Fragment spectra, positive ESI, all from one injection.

MsmsSpectrum(title=1, precursor_mz=345.2422, precursor_charge="1+", ions=[(95.0854,0.09,"C7H11+"),(121.0996,0.07,"C9H13+"),(123.1142,0.06),(131.0875,0.09),(145.1002,0.13,"C11H13+"),(147.1161,0.10,"C11H15+"),(151.1455,0.11),(157.0952,0.05),(159.1173,0.07),(162.1359,0.06),(171.1126,0.05),(213.1664,0.06),(219.1369,0.13,"C14H19O2+"),(253.1934,0.41,"C19H25+ (loss of C3H8O3)"),(254.2014,0.12),(271.2047,0.06,"C19H27O+ (loss of C3H6O2)"),(281.2253,0.15,"C21H29+ (loss of CH2O2 + H2O)"),(299.2361,0.34,"C21H31O+ (loss of CH2O2)"),(309.2219,0.10),(327.2293,0.58,"C22H31O2+ (loss of H2O)"),(328.2308,0.21),(345.2417,1.00,"C22H33O3+ precursor")])
Interpretation: Composition C22H33O3+; not identified further. (p = 1.00). Elutes at 344 s.

MsmsSpectrum(title=2, precursor_mz=454.2923, precursor_charge="1+", ions=[(216.0573,0.04),(282.2748,0.08,"C18H36NO+"),(313.2726,1.00,"C19H37O3+"),(314.2758,0.19),(436.2811,0.24,"C21H43NO6P+ (loss of H2O)"),(437.2869,0.05),(452.2302,0.06),(454.2920,0.46,"C21H45NO7P+ precursor")])
Interpretation: Fragments are those of a lysophosphatidylethanolamine. Mass fits LPE 16:0, C21H44NO7P, as [M+H]+. Elutes at 345 s.

MsmsSpectrum(title=3, precursor_mz=454.2925, precursor_charge="1+", ions=[(216.0614,0.06,"C5H15NO6P+"),(282.2773,0.08,"C18H36NO+"),(313.2728,1.00,"C19H37O3+"),(314.2778,0.18),(393.2396,0.07,"C19H38O6P+ (loss of C2H7NO)"),(436.2821,0.19,"C21H43NO6P+ (loss of H2O)"),(454.2924,0.56,"C21H45NO7P+ precursor")])
Interpretation: Fragments are those of a lysophosphatidylethanolamine. Mass fits LPE 16:0, C21H44NO7P, as [M+H]+. The spectrum gives chain length, not branching or attachment site. Elutes at 346 s.

MsmsSpectrum(title=4, precursor_mz=454.2925, precursor_charge="1+", ions=[(216.0625,0.07),(282.2803,0.11),(313.2726,1.00,"C19H37O3+"),(314.2762,0.21),(393.2391,0.06,"C19H38O6P+ (loss of C2H7NO)"),(436.2802,0.19,"C21H43NO6P+ (loss of H2O)"),(454.2918,0.56,"C21H45NO7P+ precursor")])
Interpretation: Lipid: LPE 16:0 (C21H44NO7P, [M+H]+). Elutes at 347 s.

MsmsSpectrum(title=5, precursor_mz=480.3080, precursor_charge="1+", ions=[(173.0225,0.05),(216.0615,0.06,"C5H15NO6P+"),(308.2921,0.13,"C20H38NO+"),(339.2870,1.00,"C21H39O3+"),(340.2902,0.19),(419.2564,0.13),(462.2977,0.15,"C23H45NO6P+ (loss of H2O)"),(480.3084,0.66,"C23H47NO7P+ precursor")])
Interpretation: lysophosphatidylethanolamine; LPE 18:1; C23H46NO7P; [M+H]+. Elutes at 355 s.

MsmsSpectrum(title=6, precursor_mz=480.3076, precursor_charge="1+", ions=[(97.0979,0.08),(155.0083,0.07,"C3H8O5P+"),(191.1043,0.05,"C12H15O2+"),(216.0583,0.06),(227.1758,0.04),(265.2545,0.04),(308.2981,0.12),(309.2996,0.05),(339.2885,1.00,"C21H39O3+"),(340.2884,0.16),(419.2489,0.05),(425.3411,0.05),(462.3012,0.14),(463.2966,0.06),(480.3068,0.62,"C23H47NO7P+ precursor")])
Interpretation: Lipid: LPE 18:1 (C23H46NO7P, [M+H]+). Double-bond position and branching are not determined. Elutes at 355 s.

MsmsSpectrum(title=7, precursor_mz=480.3080, precursor_charge="1+", ions=[(81.0688,0.07,"C6H9+"),(91.0538,0.06,"C7H7+"),(121.1009,0.08,"C9H13+"),(128.1111,0.06),(129.0739,0.08),(138.1000,0.08),(142.0256,0.08,"C2H9NO4P+"),(148.1183,0.06),(157.0977,0.06),(165.0890,0.16,"C10H13O2+"),(205.1238,0.07),(308.2972,0.09),(310.3052,0.08),(339.2888,1.00,"C21H39O3+"),(340.2930,0.25),(359.2200,0.07),(419.2359,0.08),(425.3442,0.16),(456.1732,0.06),(462.3145,0.10),(474.1822,0.07),(480.3081,0.71,"C23H47NO7P+ precursor")])
Interpretation: [M+H]+ of LPE 18:1, C23H46NO7P (rule-based lipid annotation). The chain is known only by its carbons and double bonds. Elutes at 356 s.

MsmsSpectrum(title=8, precursor_mz=345.2418, precursor_charge="1+", ions=[(119.0837,0.05,"C9H11+"),(135.1146,0.07,"C10H15+"),(145.1003,0.05,"C11H13+"),(159.1189,0.05),(161.1297,0.05),(173.1305,0.12,"C13H17+"),(185.1318,0.05,"C14H17+"),(253.1915,0.07,"C19H25+ (loss of C3H8O3)"),(254.2001,0.07),(281.2244,0.29,"C21H29+ (loss of CH2O2 + H2O)"),(282.2325,0.06),(299.2379,0.31),(300.2431,0.08),(327.2301,1.00,"C22H31O2+ (loss of H2O)"),(328.2350,0.15),(345.2400,0.30,"C22H33O3+ precursor")])
Interpretation: Composition C22H33O3+; not identified further. (p = 1.00). Elutes at 363 s.

MsmsSpectrum(title=9, precursor_mz=345.2413, precursor_charge="1+", ions=[(123.1160,0.04,"C9H15+"),(159.1171,0.04),(163.0709,0.06),(173.1299,0.08,"C13H17+"),(185.1301,0.05,"C14H17+"),(187.1484,0.05),(199.1482,0.05,"C15H19+"),(253.1920,0.08,"C19H25+ (loss of C3H8O3)"),(281.2263,0.36,"C21H29+ (loss of CH2O2 + H2O)"),(282.2321,0.08),(299.2346,0.33,"C21H31O+ (loss of CH2O2)"),(300.2394,0.11),(327.2314,1.00,"C22H31O2+ (loss of H2O)"),(328.2378,0.20),(345.2422,0.18,"C22H33O3+ precursor")])
Interpretation: Composition C22H33O3+; not identified further. (p = 1.00). Elutes at 364 s.

MsmsSpectrum(title=10, precursor_mz=283.2621, precursor_charge="1+", ions=[(83.0844,0.49,"C6H11+"),(85.0994,0.52,"C6H13+"),(97.0622,0.32),(97.0991,0.23,"C7H13+"),(107.0862,0.23),(109.1002,0.29,"C8H13+"),(115.0733,0.24,"C6H11O2+"),(121.0992,0.51,"C9H13+"),(125.0968,0.25),(135.1165,0.38,"C10H15+"),(139.1100,0.33,"C9H15O+"),(143.1056,0.24,"C8H15O2+"),(149.1306,0.30,"C11H17+"),(153.1243,0.31),(163.1454,0.42),(167.1417,0.24,"C11H19O+"),(195.1734,0.23,"C13H23O+ (loss of C5H12O)"),(247.2414,0.77,"C18H31+ (loss of 2 H2O)"),(248.2448,0.31),(265.2501,1.00,"C18H33O+ (loss of H2O)"),(266.2568,0.29),(283.2581,0.24,"C18H35O2+ precursor")])
Interpretation: Composition C18H35O2+; not identified further. (p = 1.00). Elutes at 385 s.

MsmsSpectrum(title=11, precursor_mz=283.2621, precursor_charge="1+", ions=[(81.0676,0.24),(83.0838,0.32,"C6H11+"),(95.0843,0.26,"C7H11+"),(97.0630,0.26,"C6H9O+"),(97.1001,0.26,"C7H13+"),(109.1003,0.31,"C8H13+"),(111.0776,0.24),(111.1141,0.23),(121.0998,0.45,"C9H13+"),(125.0947,0.33,"C8H13O+"),(129.0891,0.22,"C7H13O2+"),(135.1137,0.40),(139.1091,0.44),(153.1273,0.27,"C10H17O+"),(167.1432,0.36),(171.1363,0.23,"C10H19O2+"),(181.1581,0.32,"C12H21O+"),(195.1742,0.19,"C13H23O+ (loss of C5H12O)"),(247.2417,0.90,"C18H31+ (loss of 2 H2O)"),(265.2520,1.00,"C18H33O+ (loss of H2O)"),(266.2538,0.20),(283.2629,0.22,"C18H35O2+ precursor")])
Interpretation: Composition C18H35O2+; not identified further. Likely class: Fatty Acyls. (p = 1.00). Elutes at 386 s.

MsmsSpectrum(title=12, precursor_mz=319.2623, precursor_charge="1+", ions=[(81.0309,0.11),(87.0408,0.12),(88.0440,0.06),(95.0472,0.15,"C6H7O+"),(95.0846,0.16,"C7H11+"),(97.1002,0.06,"C7H13+"),(105.0681,0.15,"C8H9+"),(107.0854,0.06,"C8H11+"),(109.1003,0.11,"C8H13+"),(113.0579,1.00,"C6H9O2+"),(121.1014,0.11,"C9H13+"),(133.0982,0.06),(135.1145,0.07,"C10H15+"),(139.0739,0.07,"C8H11O2+"),(153.0898,0.11,"C9H13O2+"),(183.1358,0.10,"C11H19O2+"),(187.1472,0.08,"C14H19+"),(207.1192,0.08),(223.1677,0.14,"C14H23O2+ (loss of C7H12)"),(259.2438,0.07),(301.2512,0.14,"C21H33O+ (loss of H2O)"),(319.2601,0.31,"C21H35O2+ precursor")])
Interpretation: Composition C21H35O2+; not identified further. (p = 1.00). Elutes at 391 s.

MsmsSpectrum(title=13, precursor_mz=441.3728, precursor_charge="1+", ions=[(95.0830,0.22),(109.0997,0.16,"C8H13+"),(119.0844,0.11,"C9H11+"),(147.1140,0.15),(149.1316,0.13,"C11H17+"),(161.1263,0.13),(163.1460,0.12,"C12H19+"),(173.1312,0.17,"C13H17+"),(175.1455,0.15,"C13H19+"),(189.1628,0.17,"C14H21+"),(203.1796,0.18),(207.1724,0.17,"C14H23O+"),(215.1794,0.14,"C16H23+"),(219.1722,0.15,"C15H23O+"),(221.1886,0.17,"C15H25O+"),(229.1943,0.16,"C17H25+"),(275.2343,0.13,"C19H31O+"),(379.2471,0.16),(423.3598,0.40,"C30H47O+ (loss of H2O)"),(424.3742,0.15),(439.2699,0.16),(441.3719,1.00,"C30H49O2+ precursor")])
Interpretation: Composition C30H49O2+; not identified further. (p = 0.99). Elutes at 393 s.

MsmsSpectrum(title=14, precursor_mz=413.3042, precursor_charge="1+", ions=[(81.0680,0.08,"C6H9+"),(95.0837,0.13,"C7H11+"),(97.0993,0.07,"C7H13+"),(121.0636,1.00,"C8H9O+"),(122.0660,0.08),(135.0795,0.08,"C9H11O+"),(135.1150,0.07,"C10H15+"),(139.1080,0.07),(147.0789,0.38,"C10H11O+"),(149.1304,0.10,"C11H17+"),(161.0947,0.16,"C11H13O+"),(163.1467,0.08,"C12H19+"),(173.0954,0.09,"C12H13O+"),(174.0981,0.08),(231.1720,0.07,"C16H23O+"),(257.1837,0.08),(261.2241,0.10),(279.2331,0.08),(377.2827,0.10,"C27H37O+ (loss of 2 H2O)"),(395.2934,0.59,"C27H39O2+ (loss of H2O)"),(396.2998,0.14),(413.3027,0.40,"C27H41O3+ precursor")])
Interpretation: Composition C27H41O3+; not identified further. (p = 1.00). Elutes at 397 s.

MsmsSpectrum(title=15, precursor_mz=341.3042, precursor_charge="1+", ions=[(81.0680,0.48,"C6H9+"),(83.0843,0.24,"C6H11+"),(87.0429,0.26,"C4H7O2+"),(93.0685,0.30,"C7H9+"),(95.0840,0.53,"C7H11+"),(97.0991,0.14),(107.0836,0.24,"C8H11+"),(109.1003,0.43,"C8H13+"),(119.0837,0.19,"C9H11+"),(121.1005,0.54,"C9H13+"),(123.1147,0.30,"C9H15+"),(133.0980,0.14),(135.1149,0.46,"C10H15+"),(161.1308,0.16,"C12H17+"),(163.1463,0.16,"C12H19+"),(175.1460,0.15,"C13H19+"),(261.2594,0.14),(287.2734,0.51),(305.2833,0.39,"C21H37O+ (loss of 2 H2O)"),(306.2842,0.14),(323.2943,1.00,"C21H39O2+ (loss of H2O)"),(324.2971,0.32)])
Interpretation: Composition C21H41O3+; not identified further. (p = 1.00). Elutes at 397 s.

MsmsSpectrum(title=16, precursor_mz=341.3046, precursor_charge="1+", ions=[(79.0514,0.17),(81.0694,0.42,"C6H9+"),(87.0426,0.22,"C4H7O2+"),(93.0697,0.27,"C7H9+"),(95.0839,0.49,"C7H11+"),(109.0991,0.38,"C8H13+"),(121.0994,0.46,"C9H13+"),(123.1147,0.19,"C9H15+"),(133.1000,0.37,"C10H13+"),(135.1153,0.21,"C10H15+"),(137.1311,0.19,"C10H17+"),(147.1166,0.21,"C11H15+"),(149.1315,0.24,"C11H17+"),(151.1468,0.15,"C11H19+"),(161.1310,0.15,"C12H17+"),(163.1461,0.15,"C12H19+"),(191.1783,0.15),(287.2744,0.23),(288.2768,0.16),(305.2820,0.40,"C21H37O+ (loss of 2 H2O)"),(323.2939,1.00,"C21H39O2+ (loss of H2O)"),(324.3015,0.23)])
Interpretation: Composition C21H41O3+; not identified further. (p = 1.00). Elutes at 398 s.

MsmsSpectrum(title=17, precursor_mz=399.3257, precursor_charge="1+", ions=[(95.0856,0.09,"C7H11+"),(109.0991,0.17,"C8H13+"),(121.0630,1.00,"C8H9O+"),(122.0683,0.09),(135.0782,0.18,"C9H11O+"),(135.1155,0.13,"C10H15+"),(137.1265,0.08),(147.0780,0.38,"C10H11O+"),(151.1455,0.12),(159.0794,0.10,"C11H11O+"),(161.0951,0.19,"C11H13O+"),(163.1481,0.09,"C12H19+"),(165.1614,0.06,"C12H21+"),(173.0967,0.08),(175.1086,0.07),(191.1756,0.06),(215.1411,0.10,"C15H19O+"),(247.2420,0.20,"C18H31+"),(255.1707,0.06,"C18H23O+"),(269.1908,0.06),(381.3151,0.10,"C27H41O+ (loss of H2O)"),(397.2498,0.09)])
Interpretation: Composition C27H43O2+; not identified further. (p = 0.95). Elutes at 418 s.

MsmsSpectrum(title=18, precursor_mz=728.5172, precursor_charge="1+", ions=[(127.1122,0.04),(171.1361,1.00,"C10H19O2+"),(172.1404,0.18),(311.2723,0.06,"C23H35+"),(725.4142,0.16),(728.5129,0.36,"C36H74NO13+ precursor")])
Interpretation: Ion C36H74NO13+, likely [M+NH4]+ of C36H70O13; structure open. (p = 0.92). Elutes at 420 s.
Ranked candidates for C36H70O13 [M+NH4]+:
45% CCCCCCCC(=O)OCCOCCOCCOCCOCCOCCOCCOCCOCCOCCOC(=O)CCCCCCC
15% CCCCCCCC(=O)OCCOCCOCCOCCOCCOCCOCCOCCOCCOCCOC(=O)C(CC)CCCC
4% CCCCC(CC)C(=O)OCCOCCOCCOCCOCCOCCOCCOCCOCCOCCOC(=O)C(CC)CCCC
36% something else

MsmsSpectrum(title=19, precursor_mz=303.2675, precursor_charge="1+", ions=[(81.0326,0.55,"C5H5O+"),(81.0690,0.46,"C6H9+"),(83.0839,0.13,"C6H11+"),(95.0837,0.34,"C7H11+"),(97.0611,0.19),(107.0853,0.14,"C8H11+"),(109.0999,0.26,"C8H13+"),(119.0836,0.33,"C9H11+"),(123.0793,0.19,"C8H11O+"),(123.1171,0.18,"C9H15+"),(131.0842,0.37,"C10H11+"),(133.0990,0.27,"C10H13+"),(135.1168,0.17,"C10H15+"),(137.0916,0.18),(145.0982,0.13),(147.1141,0.14),(159.1177,0.15),(175.1480,0.15,"C13H19+"),(203.1778,0.19,"C15H23+"),(219.1696,0.19),(285.2607,0.16),(303.2650,1.00,"C21H35O+ precursor")])
Interpretation: Composition C21H35O+; not identified further. (p = 1.00). Elutes at 437 s.

MsmsSpectrum(title=20, precursor_mz=445.3666, precursor_charge="1+", ions=[(81.0737,0.13),(95.0717,0.10),(97.0991,0.08),(125.0550,0.09),(133.0801,0.08),(135.1154,0.09,"C10H15+"),(149.0999,0.09),(160.0918,0.11),(165.0872,0.39),(166.0988,0.09),(181.1598,0.10),(197.1329,0.08),(203.1768,0.08,"C15H23+"),(213.1628,0.08,"C16H21+"),(225.1290,0.10),(233.1535,0.10,"C15H21O2+"),(271.2270,0.09),(283.2614,0.17,"C18H35O2+"),(336.3153,0.09),(427.3566,1.00,"C29H47O2+ (loss of H2O)"),(428.3567,0.19),(443.3329,0.18)])
Interpretation: Composition C29H49O3+; not identified further. (p = 0.94). Elutes at 446 s.

MsmsSpectrum(title=21, precursor_mz=338.3410, precursor_charge="1+", ions=[(83.0841,0.05,"C6H11+"),(95.0841,0.02,"C7H11+"),(97.0615,0.02),(97.1003,0.05,"C7H13+"),(109.0996,0.04,"C8H13+"),(111.0793,0.02,"C7H11O+"),(111.1152,0.04,"C8H15+"),(114.0891,0.04),(121.0991,0.02,"C9H13+"),(125.0953,0.02,"C8H13O+"),(128.1061,0.02,"C7H14NO+"),(135.1171,0.03),(142.1217,0.03,"C8H16NO+"),(149.1320,0.03,"C11H17+"),(156.1360,0.02,"C9H18NO+"),(163.1460,0.02,"C12H19+"),(198.1831,0.03,"C12H24NO+"),(212.1995,0.04,"C13H26NO+"),(303.3042,0.07,"C22H39+ (loss of H2O + NH3)"),(321.3145,0.17,"C22H41O+ (loss of NH3)"),(322.3183,0.04),(338.3402,1.00,"C22H44NO+ precursor")])
Interpretation: C22H43NO, seen as [M+H]+: FA 22:1 amide. Double-bond position and branching are not determined. Elutes at 501 s.

MsmsSpectrum(title=22, precursor_mz=473.3180, precursor_charge="1+", ions=[(173.0352,0.06,"C7H10O3P+"),(249.0666,0.57),(305.1296,0.45,"C17H22O3P+"),(361.1910,1.00,"C21H30O3P+"),(362.1959,0.42),(417.2541,0.54,"C25H38O3P+ (loss of C4H8)"),(418.2632,0.08),(471.3324,0.11),(473.3182,0.87,"C29H46O3P+ precursor")])
Interpretation: Ion C29H46O3P+, likely [M+H]+ of C29H45O3P; structure open. (p = 0.93). Elutes at 501 s.
Ranked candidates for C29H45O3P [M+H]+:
25% CC(C)(C)c1ccc(OP(C)(=O)Oc2ccc(C(C)(C)C)cc2C(C)(C)C)c(C(C)(C)C)c1
14% bis(2,4-ditert-butylphenyl) methyl phosphite, COP(Oc1ccc(C(C)(C)C)cc1C(C)(C)C)Oc1ccc(C(C)(C)C)cc1C(C)(C)C
11% Cc1cc(C(C)(C)C)c(OP(O)Oc2ccc(C(C)(C)C)cc2C(C)(C)C)c(C(C)(C)C)c1
50% something else

MsmsSpectrum(title=23, precursor_mz=429.3704, precursor_charge="1+", ions=[(85.1002,0.14,"C6H13+"),(151.0743,0.15,"C9H11O2+"),(152.0845,0.19),(153.0698,0.09,"C12H9+"),(163.0740,0.09,"C10H11O2+"),(164.0819,0.19),(165.0892,1.00,"C10H13O2+"),(166.0900,0.11),(173.0906,0.15),(175.0726,0.10,"C11H11O2+"),(177.0861,0.18),(184.9936,0.10),(191.1048,0.77,"C12H15O2+"),(191.1406,0.11,"C13H19O+"),(192.1114,0.11),(199.9984,0.10),(205.1160,0.15),(218.1405,0.13),(249.1888,0.13),(289.2210,0.18),(427.3084,0.55),(429.3731,1.00,"C29H49O2+ precursor")])
Interpretation: Composition C29H49O2+; not identified further. (p = 0.96). Elutes at 506 s.

MsmsSpectrum(title=24, precursor_mz=583.5316, precursor_charge="1+", ions=[(95.0862,0.07),(149.1288,0.05),(157.1198,0.06,"C9H17O2+"),(161.1327,0.05),(167.1421,0.13,"C11H19O+"),(181.1586,0.06,"C12H21O+"),(191.1813,0.08),(247.2407,0.17,"C18H31+"),(265.2521,0.47,"C18H33O+"),(266.2548,0.09),(283.2625,1.00,"C18H35O2+"),(284.2663,0.10),(285.2685,0.05),(530.5040,0.04),(547.5032,0.10,"C36H67O3+ (loss of 2 H2O)")])
Interpretation: Ion C36H71O5+, likely [M+H]+ of C36H70O5; structure open. (p = 0.93). Elutes at 572 s.
Ranked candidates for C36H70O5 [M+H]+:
13% 12-(12-hydroxyoctadecanoyloxy)octadecanoic acid, CCCCCCC(O)CCCCCCCCCCC(=O)OC(CCCCCC)CCCCCCCCCCC(=O)O
6% 12-(7-hydroxyoctadecanoyloxy)octadecanoic acid, CCCCCCCCCCCC(O)CCCCCC(=O)OC(CCCCCC)CCCCCCCCCCC(=O)O
81% something else

MsmsSpectrum(title=25, precursor_mz=429.3723, precursor_charge="1+", ions=[(149.0971,0.04),(159.1174,0.03),(163.1114,0.04,"C11H15O+"),(164.0829,0.10),(165.0899,0.55,"C10H13O2+"),(166.0914,0.04),(177.0889,0.05,"C11H13O2+"),(177.1235,0.03),(191.1053,0.05,"C12H15O2+"),(201.1231,0.02),(205.1209,0.09,"C13H17O2+"),(219.1292,0.05),(233.1494,0.02),(247.1681,0.03,"C16H23O2+"),(427.3024,0.14),(429.3713,1.00,"C29H49O2+ precursor")])
Interpretation: Composition C29H49O2+; not identified further. (p = 0.99). Elutes at 580 s.

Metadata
Organism: Homo sapiens
MS platform: maXis impact HD
This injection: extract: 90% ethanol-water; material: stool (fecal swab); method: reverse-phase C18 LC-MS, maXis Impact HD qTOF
Data set: American Gut Phase 1 - Metabolomics
Tags: human, stool, fecal, metabolome
Accession: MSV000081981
